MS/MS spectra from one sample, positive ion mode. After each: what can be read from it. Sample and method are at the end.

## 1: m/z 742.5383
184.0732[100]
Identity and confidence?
Likely formula C41H76NO8P ([M+H]+, ion C41H77NO8P+). Class: Glycerophospholipids. (p = 0.98). tR 8.9 min. Energy setting: 30.
Assigned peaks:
184.0732 = C5H15NO4P+

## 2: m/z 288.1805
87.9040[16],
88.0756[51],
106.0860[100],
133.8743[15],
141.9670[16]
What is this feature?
Ion formula C14H26NO5+; adduct and structure open. (p = 0.94). tR 8.9 min. Energy setting: 30.
Assigned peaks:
106.0860 = C4H12NO2+
88.0756 = C4H10NO+

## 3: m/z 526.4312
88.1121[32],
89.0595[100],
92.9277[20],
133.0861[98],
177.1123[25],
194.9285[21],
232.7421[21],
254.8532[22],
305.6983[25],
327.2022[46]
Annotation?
Ion formula C27H60NO8+; adduct and structure open. Class: Organooxygen compounds. (p = 0.94). tR 8.9 min. Energy setting: 30.

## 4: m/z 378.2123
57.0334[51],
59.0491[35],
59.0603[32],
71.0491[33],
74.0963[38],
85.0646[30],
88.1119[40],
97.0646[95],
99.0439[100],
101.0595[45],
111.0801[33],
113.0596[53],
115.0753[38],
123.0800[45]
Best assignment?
Ion formula C17H32NO8+; adduct and structure open. (p = 0.91). tR 8.9 min. Energy setting: 30.
Assigned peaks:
123.0800 = C8H11O+
115.0753 = C6H11O2+
113.0596 = C6H9O2+
111.0801 = C7H11O+
101.0595 = C5H9O2+
99.0439 = C5H7O2+
97.0646 = C6H9O+
85.0646 = C5H9O+
71.0491 = C4H7O+
59.0491 = C3H7O+
57.0334 = C3H5O+

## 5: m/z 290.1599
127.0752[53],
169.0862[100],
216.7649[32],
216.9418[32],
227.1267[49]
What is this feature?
Ion formula C13H24NO6+; adduct and structure open. (p = 0.94). tR 8.9 min. Energy setting: 30.
Assigned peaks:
227.1267 = C12H19O4+ (loss of CH5NO2)
169.0862 = C9H13O3+
127.0752 = C7H11O2+
Chance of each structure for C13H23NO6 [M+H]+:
diethyl 2-[(2S)-4-methyl-1-nitropentan-2-yl]propanedioate, CCOC(=O)C(C(=O)OCC)C(CC(C)C)C[N+](=O)[O-]: 18%
not listed: 82%

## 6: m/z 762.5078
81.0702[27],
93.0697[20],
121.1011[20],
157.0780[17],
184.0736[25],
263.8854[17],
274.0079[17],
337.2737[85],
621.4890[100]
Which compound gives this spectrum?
Ion formula C43H73NO8P+; adduct and structure open. Class: Glycerophospholipids. (p = 0.99). tR 8.9 min. Energy setting: 30.
Assigned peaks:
621.4890 = C37H68NO4P+•
337.2737 = C21H37O3+
184.0736 = C5H15NO4P+
121.1011 = C9H13+
93.0697 = C7H9+
81.0702 = C6H9+

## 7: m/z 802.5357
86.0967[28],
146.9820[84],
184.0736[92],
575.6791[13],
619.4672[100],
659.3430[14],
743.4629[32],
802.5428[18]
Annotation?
Ion formula C44H78NNaO8P+; adduct and structure open. Class: Glycerophospholipids. (p = 0.99). tR 8.9 min. Energy setting: 30.
Assigned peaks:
802.5428 = precursor
743.4629 = C41H69NaO8P+ (loss of C3H9N)
146.9820 = C2H5NaO4P+
86.0967 = C5H12N+

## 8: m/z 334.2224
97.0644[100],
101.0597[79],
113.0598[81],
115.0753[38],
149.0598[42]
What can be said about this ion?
Ion formula C16H32NO6+; adduct and structure open. (p = 0.94). tR 8.9 min. Energy setting: 30.
Assigned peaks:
149.0598 = C9H9O2+
115.0753 = C6H11O2+
113.0598 = C6H9O2+
101.0597 = C5H9O2+
97.0644 = C6H9O+

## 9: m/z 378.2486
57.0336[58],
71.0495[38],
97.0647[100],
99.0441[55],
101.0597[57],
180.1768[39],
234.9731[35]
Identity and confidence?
Ion formula C18H36NO7+; adduct and structure open. (p = 0.92). tR 8.9 min. Energy setting: 30.
Assigned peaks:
101.0597 = C5H9O2+
99.0441 = C5H7O2+
97.0647 = C6H9O+
71.0495 = C4H7O+
57.0336 = C3H5O+

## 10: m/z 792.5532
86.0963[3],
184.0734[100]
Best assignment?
Ion formula probably C45H79NO8P+. tR 9.0 min. Energy setting: 30.
Assigned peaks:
184.0734 = C5H15NO4P+

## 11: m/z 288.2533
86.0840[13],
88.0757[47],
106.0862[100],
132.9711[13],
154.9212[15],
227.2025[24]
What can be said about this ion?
[M+H]+ of C16H33NO3: Lauryl diethanolamide, CCCCCCCCCCCC(=O)N(CCO)CCO, or an isomer much like it. Class: Fatty Acyls. (p = 0.97). tR 9.0 min. Energy setting: 30.
Assigned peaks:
106.0862 = C4H12NO2+
88.0757 = C4H10NO+
Chance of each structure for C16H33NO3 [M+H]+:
Lauryl diethanolamide, CCCCCCCCCCCC(=O)N(CCO)CCO: 16%
not listed: 84%

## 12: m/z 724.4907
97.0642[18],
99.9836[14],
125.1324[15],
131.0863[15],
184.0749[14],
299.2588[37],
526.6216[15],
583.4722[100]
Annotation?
Ion formula C40H71NO8P+; adduct and structure open. Class: Glycerophospholipids. (p = 0.98). tR 9.0 min. Energy setting: 30.
Assigned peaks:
583.4722 = C38H63O4+
184.0749 = C12H10NO+
131.0863 = C10H11+
125.1324 = C9H17+
97.0642 = C6H9O+

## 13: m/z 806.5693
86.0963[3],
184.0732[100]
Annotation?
[M+H]+ of PC 38:6, C46H80NO8P. (p = 0.96). tR 9.0 min. Energy setting: 30.
Assigned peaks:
184.0732 = C5H15NO4P+

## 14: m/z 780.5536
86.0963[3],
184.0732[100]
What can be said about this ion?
Likely formula C44H78NO8P ([M+H]+, ion C44H79NO8P+). (p = 1.00). tR 9.0 min. Energy setting: 30.
Assigned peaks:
184.0732 = C5H15NO4P+

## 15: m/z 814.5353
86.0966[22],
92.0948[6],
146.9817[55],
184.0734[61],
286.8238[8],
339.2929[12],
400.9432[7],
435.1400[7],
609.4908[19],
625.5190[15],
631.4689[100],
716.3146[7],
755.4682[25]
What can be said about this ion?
Likely formula C45H78NO8P ([M+Na]+, ion C45H78NNaO8P+). (p = 0.95). tR 9.0 min. Energy setting: 30.
Assigned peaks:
625.5190 = C41H69O4+
609.4908 = C43H63NO+•
146.9817 = C2H5NaO4P+
86.0966 = C5H12N+

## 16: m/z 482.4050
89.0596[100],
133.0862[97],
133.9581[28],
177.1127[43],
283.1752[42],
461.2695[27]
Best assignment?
Likely formula C25H52O7 ([M+NH4]+, ion C25H56NO7+). Class: Organooxygen compounds. (p = 0.92). tR 9.0 min. Energy setting: 30.
Assigned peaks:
283.1752 = C12H27O7+
Chance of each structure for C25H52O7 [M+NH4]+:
CCCCCCCCCCCCCOCCOCCOCCOCCOCCOCCO: 28%
CCCCCCCCCCCC(C)OCCOCCOCCOCCOCCOCCO (in silico): 6%
not listed: 66%

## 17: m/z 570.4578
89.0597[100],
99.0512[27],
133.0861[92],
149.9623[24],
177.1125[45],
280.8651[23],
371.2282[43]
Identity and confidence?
Likely formula C29H60O9 ([M+NH4]+, ion C29H64NO9+). (p = 0.93). tR 9.0 min. Energy setting: 30.
Assigned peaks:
177.1125 = C8H17O4+
133.0861 = C6H13O3+
89.0597 = C4H9O2+
Chance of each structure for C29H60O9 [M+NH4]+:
CCCCCCCCCCCC(C)OCCOCCOCCOCCOCCOCCOCCOCCO: 26%
CCCCCCCCCCCCCOCCOCCOCCOCCOCCOCCOCCOCCO: 14%
CCCCCCCCCCC(CC)OCCOCCOCCOCCOCCOCCOCCOCCO (in silico): 4%
CCCCCCC(CCCCCC)OCCOCCOCCOCCOCCOCCOCCOCCO (in silico): 3%
not listed: 53%

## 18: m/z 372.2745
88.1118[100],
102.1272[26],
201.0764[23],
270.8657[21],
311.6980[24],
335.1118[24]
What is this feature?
Ion formula C20H38NO5+; adduct and structure open. (p = 0.95). tR 9.0 min. Energy setting: 30.
Assigned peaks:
201.0764 = C9H13O5+

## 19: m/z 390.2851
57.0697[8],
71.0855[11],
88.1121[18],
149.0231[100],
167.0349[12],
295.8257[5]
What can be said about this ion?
Ion formula C20H40NO6+; adduct and structure open. This ion alone may not settle the call. (p = 0.92). tR 9.0 min. Energy setting: 30.
Assigned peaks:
149.0231 = C8H5O3+
88.1121 = C5H14N+
71.0855 = C5H11+
57.0697 = C4H9+

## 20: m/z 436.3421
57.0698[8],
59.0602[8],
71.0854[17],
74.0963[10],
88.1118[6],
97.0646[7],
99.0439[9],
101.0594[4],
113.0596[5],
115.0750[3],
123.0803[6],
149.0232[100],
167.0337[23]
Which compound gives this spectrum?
Likely formula C26H42O4 ([M+NH4]+, ion C26H46NO4+). Class: Benzene and substituted derivatives. (p = 0.96). tR 9.0 min. Energy setting: 30.
Assigned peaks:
167.0337 = C8H7O4+
149.0232 = C8H5O3+
123.0803 = C8H11O+
113.0596 = C6H9O2+
99.0439 = C5H7O2+
97.0646 = C6H9O+
71.0854 = C5H11+
57.0698 = C4H9+

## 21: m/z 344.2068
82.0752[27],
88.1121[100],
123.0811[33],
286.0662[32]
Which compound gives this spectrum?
Ion formula C17H30NO6+; adduct and structure open. This ion alone may not settle the call. (p = 0.90). tR 9.0 min. Energy setting: 30.
Assigned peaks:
123.0811 = C8H11O+
88.1121 = C5H14N+

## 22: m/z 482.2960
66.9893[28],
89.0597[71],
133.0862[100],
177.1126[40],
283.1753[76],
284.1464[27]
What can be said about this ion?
Ion formula C22H44NO10+; adduct and structure open. (p = 0.97). tR 9.0 min. Energy setting: 30.
Assigned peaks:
283.1753 = C12H27O7+
177.1126 = C8H17O4+
133.0862 = C6H13O3+
89.0597 = C4H9O2+

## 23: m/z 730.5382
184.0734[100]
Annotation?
Ion formula C40H77NO8P+; adduct and structure open. Class: Glycerophospholipids. (p = 1.00). tR 9.0 min. Energy setting: 30.
Assigned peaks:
184.0734 = C5H15NO4P+

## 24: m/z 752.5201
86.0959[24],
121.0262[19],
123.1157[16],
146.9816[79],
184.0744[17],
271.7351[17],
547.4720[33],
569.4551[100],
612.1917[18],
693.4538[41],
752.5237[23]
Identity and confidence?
Likely formula C40H76NO8P ([M+Na]+, ion C40H76NNaO8P+). Class: Glycerophospholipids. (p = 0.95). tR 9.1 min. Energy setting: 30.
Assigned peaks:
752.5237 = precursor
569.4551 = C37H61O4+
547.4720 = C35H63O4+
146.9816 = C2H5NaO4P+
123.1157 = C9H15+
121.0262 = C5H6NaO2+
86.0959 = C5H12N+

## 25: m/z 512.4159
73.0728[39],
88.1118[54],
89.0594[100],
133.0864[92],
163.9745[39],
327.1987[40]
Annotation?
Ion formula C26H58NO8+; adduct and structure open. (p = 0.99). tR 9.1 min. Energy setting: 30.
Assigned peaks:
133.0864 = C6H13O3+
89.0594 = C4H9O2+

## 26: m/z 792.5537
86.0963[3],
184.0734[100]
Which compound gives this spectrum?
Ion formula probably C45H79NO8P+. tR 9.1 min. Energy setting: 30.
Assigned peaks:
184.0734 = C5H15NO4P+

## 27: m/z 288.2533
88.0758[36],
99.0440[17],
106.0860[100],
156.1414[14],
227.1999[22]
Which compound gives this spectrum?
[M+H]+ of C16H33NO3: Lauryl diethanolamide, CCCCCCCCCCCC(=O)N(CCO)CCO, or an isomer much like it. Class: Fatty Acyls. (p = 0.98). tR 9.1 min. Energy setting: 30.
Assigned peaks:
227.1999 = C14H27O2+ (loss of C2H7NO)
106.0860 = C4H12NO2+
99.0440 = C5H7O2+
88.0758 = C4H10NO+
Chance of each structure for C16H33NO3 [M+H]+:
Lauryl diethanolamide, CCCCCCCCCCCC(=O)N(CCO)CCO: 16%
not listed: 84%

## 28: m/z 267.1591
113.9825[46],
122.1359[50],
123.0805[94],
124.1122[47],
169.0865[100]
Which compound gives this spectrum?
Ion formula C15H23O4+; adduct and structure open. (p = 0.97). tR 9.1 min. Energy setting: 30.
Assigned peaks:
169.0865 = C9H13O3+ (loss of C6H10O)
123.0805 = C8H11O+

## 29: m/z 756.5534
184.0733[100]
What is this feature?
Likely formula C42H78NO8P ([M+H]+, ion C42H79NO8P+). Class: Glycerophospholipids. (p = 0.98). tR 9.1 min. Energy setting: 30.
Assigned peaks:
184.0733 = C5H15NO4P+

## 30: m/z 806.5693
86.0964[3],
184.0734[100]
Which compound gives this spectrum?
[M+H]+ of PC 38:6, C46H80NO8P. (p = 0.96). tR 9.1 min. Energy setting: 30.
Assigned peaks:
184.0734 = C5H15NO4P+

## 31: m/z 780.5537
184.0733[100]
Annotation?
Likely formula C44H78NO8P ([M+H]+, ion C44H79NO8P+). Class: Glycerophospholipids. (p = 1.00). tR 9.1 min. Energy setting: 30.
Assigned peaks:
184.0733 = C5H15NO4P+

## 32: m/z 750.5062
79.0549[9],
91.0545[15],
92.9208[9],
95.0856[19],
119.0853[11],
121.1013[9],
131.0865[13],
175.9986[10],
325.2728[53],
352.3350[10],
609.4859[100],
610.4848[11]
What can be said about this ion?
Fragments are those of a phosphatidylethanolamine. Mass fits PE 37:6, C42H72NO8P, as [M+H]+. Sum composition; the individual chains are not resolved. tR 9.1 min. Energy setting: 30.
Assigned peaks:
609.4859 = C40H65O4+
325.2728 = C20H37O3+
121.1013 = C9H13+
119.0853 = C9H11+
95.0856 = C7H11+
91.0545 = C7H7+
79.0549 = C6H7+

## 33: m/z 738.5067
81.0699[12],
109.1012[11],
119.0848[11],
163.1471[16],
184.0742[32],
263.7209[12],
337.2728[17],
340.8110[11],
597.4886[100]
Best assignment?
Ion formula C41H73NO8P+; adduct and structure open. Class: Glycerophospholipids. (p = 0.99). tR 9.1 min. Energy setting: 30.
Assigned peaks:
597.4886 = C39H65O4+
337.2728 = C21H37O3+
163.1471 = C12H19+
119.0848 = C9H11+
109.1012 = C8H13+
81.0699 = C6H9+

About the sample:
Source: Caenorhabditis elegans
Acquired on: Thermo Orbitrap ID-X Tribrid
Study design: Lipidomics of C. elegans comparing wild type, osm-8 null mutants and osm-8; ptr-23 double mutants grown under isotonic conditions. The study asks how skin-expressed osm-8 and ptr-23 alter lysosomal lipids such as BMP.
Sample metadata: time: day 1 adult; medium: NGM plates with OP50, 51 mM NaCl; genotype: osm-8(dr170) mutant; material: whole worms (day 1 adults); method: positive mode lipidomics, C18
Data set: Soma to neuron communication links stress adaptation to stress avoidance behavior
